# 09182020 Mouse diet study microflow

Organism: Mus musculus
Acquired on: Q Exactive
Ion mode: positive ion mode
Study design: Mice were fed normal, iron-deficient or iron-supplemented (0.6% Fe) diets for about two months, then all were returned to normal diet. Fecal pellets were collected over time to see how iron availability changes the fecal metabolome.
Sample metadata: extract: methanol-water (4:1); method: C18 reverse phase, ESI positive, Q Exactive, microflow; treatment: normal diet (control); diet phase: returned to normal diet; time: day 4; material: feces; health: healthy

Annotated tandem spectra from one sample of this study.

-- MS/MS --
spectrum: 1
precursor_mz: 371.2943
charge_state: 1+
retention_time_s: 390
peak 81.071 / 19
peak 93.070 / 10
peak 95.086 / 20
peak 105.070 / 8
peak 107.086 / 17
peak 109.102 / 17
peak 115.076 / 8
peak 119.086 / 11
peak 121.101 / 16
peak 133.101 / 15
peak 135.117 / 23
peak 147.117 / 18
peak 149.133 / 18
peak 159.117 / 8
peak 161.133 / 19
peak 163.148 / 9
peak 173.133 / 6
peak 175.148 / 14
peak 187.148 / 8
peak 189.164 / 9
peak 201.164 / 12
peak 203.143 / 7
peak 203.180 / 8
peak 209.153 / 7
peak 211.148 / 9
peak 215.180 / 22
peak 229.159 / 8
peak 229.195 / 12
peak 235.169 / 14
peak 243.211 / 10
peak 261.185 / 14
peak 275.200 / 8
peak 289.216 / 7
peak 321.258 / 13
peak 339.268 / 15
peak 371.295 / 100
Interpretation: Composition C25H39O2+; not identified further. Likely class: Steroids and steroid derivatives.
Peak formulas, by exact mass: 81.071 C6H9+; 93.070 C7H9+; 95.086 C7H11+; 105.070 C8H9+; 107.086 C8H11+; 109.102 C8H13+; 115.076 C6H11O2+; 119.086 C9H11+; 133.101 C10H13+; 135.117 C10H15+; 147.117 C11H15+; 149.133 C11H17+; 159.117 C12H15+; 161.133 C12H17+; 163.148 C12H19+; 173.133 C13H17+; 175.148 C13H19+; 187.148 C14H19+; 189.164 C14H21+; 201.164 C15H21+; 203.143 C14H19O+; 203.180 C15H23+; 209.153 C13H21O2+; 211.148 C16H19+; 215.180 C16H23+; 229.159 C16H21O+; 229.195 C17H25+; 235.169 C15H23O2+; 243.211 C18H27+; 261.185 C17H25O2+; 275.200 C18H27O2+ loss of C7H12; 289.216 C19H29O2+ loss of C6H10; 321.258 C24H33+ loss of CH6O2; 339.268 C24H35O+ loss of CH4O; 371.295 C25H39O2+ precursor

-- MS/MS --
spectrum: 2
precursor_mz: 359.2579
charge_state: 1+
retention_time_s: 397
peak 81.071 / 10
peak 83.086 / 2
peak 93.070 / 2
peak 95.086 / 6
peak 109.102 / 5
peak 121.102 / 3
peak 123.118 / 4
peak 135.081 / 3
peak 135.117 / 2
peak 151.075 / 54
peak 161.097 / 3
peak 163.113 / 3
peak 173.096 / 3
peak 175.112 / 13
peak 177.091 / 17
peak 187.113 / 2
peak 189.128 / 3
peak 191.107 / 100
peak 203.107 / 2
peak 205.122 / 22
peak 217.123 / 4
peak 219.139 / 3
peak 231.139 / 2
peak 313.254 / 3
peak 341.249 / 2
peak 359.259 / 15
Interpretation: Composition C23H35O3+; not identified further.
Peak formulas, by exact mass: 81.071 C6H9+; 95.086 C7H11+; 109.102 C8H13+; 151.075 C9H11O2+; 175.112 C12H15O+; 177.091 C11H13O2+; 191.107 C12H15O2+; 205.122 C13H17O2+; 217.123 C14H17O2+; 359.259 C23H35O3+ precursor

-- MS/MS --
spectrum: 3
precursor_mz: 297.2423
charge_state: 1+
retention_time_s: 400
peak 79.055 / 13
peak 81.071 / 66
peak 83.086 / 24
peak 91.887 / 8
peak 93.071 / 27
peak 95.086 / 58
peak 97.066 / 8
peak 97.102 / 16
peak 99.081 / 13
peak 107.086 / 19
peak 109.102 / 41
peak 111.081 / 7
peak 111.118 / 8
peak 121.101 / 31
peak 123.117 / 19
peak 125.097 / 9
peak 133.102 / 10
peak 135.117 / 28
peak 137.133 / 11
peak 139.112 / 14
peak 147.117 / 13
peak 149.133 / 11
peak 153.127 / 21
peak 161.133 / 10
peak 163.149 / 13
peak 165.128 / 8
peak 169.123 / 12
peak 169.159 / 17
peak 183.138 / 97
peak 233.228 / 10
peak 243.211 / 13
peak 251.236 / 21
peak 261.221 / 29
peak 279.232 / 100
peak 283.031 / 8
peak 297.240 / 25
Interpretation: Composition C18H33O3+; not identified further.
Peak formulas, by exact mass: 79.055 C6H7+; 81.071 C6H9+; 83.086 C6H11+; 93.071 C7H9+; 95.086 C7H11+; 97.066 C6H9O+; 97.102 C7H13+; 99.081 C6H11O+; 107.086 C8H11+; 109.102 C8H13+; 111.081 C7H11O+; 111.118 C8H15+; 123.117 C9H15+; 125.097 C8H13O+; 133.102 C10H13+; 135.117 C10H15+; 137.133 C10H17+; 139.112 C9H15O+; 147.117 C11H15+; 149.133 C11H17+; 153.127 C10H17O+; 161.133 C12H17+; 163.149 C12H19+; 165.128 C11H17O+; 169.123 C10H17O2+; 169.159 C11H21O+; 183.138 C11H19O2+; 243.211 C18H27+ loss of 3 H2O; 261.221 C18H29O+ loss of 2 H2O; 279.232 C18H31O2+ loss of H2O; 297.240 C18H33O3+ precursor

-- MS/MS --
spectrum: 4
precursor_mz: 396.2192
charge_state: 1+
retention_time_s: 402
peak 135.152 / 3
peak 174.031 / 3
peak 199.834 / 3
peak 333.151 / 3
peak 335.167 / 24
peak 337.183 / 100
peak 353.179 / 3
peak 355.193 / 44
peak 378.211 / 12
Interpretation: Not annotated.

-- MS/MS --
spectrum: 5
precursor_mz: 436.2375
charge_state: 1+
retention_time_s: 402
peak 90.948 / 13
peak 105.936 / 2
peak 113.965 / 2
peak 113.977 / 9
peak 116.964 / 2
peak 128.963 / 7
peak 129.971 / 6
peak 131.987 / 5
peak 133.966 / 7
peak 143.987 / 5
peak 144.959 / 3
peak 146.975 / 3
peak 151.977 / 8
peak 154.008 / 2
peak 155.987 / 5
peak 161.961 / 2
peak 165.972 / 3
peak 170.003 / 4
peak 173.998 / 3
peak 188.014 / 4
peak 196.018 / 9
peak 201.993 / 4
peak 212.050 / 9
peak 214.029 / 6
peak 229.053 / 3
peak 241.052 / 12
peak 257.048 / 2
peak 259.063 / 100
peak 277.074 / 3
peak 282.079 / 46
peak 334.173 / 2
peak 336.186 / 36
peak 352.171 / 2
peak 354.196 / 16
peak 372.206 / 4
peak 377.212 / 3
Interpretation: No confident match or formula.
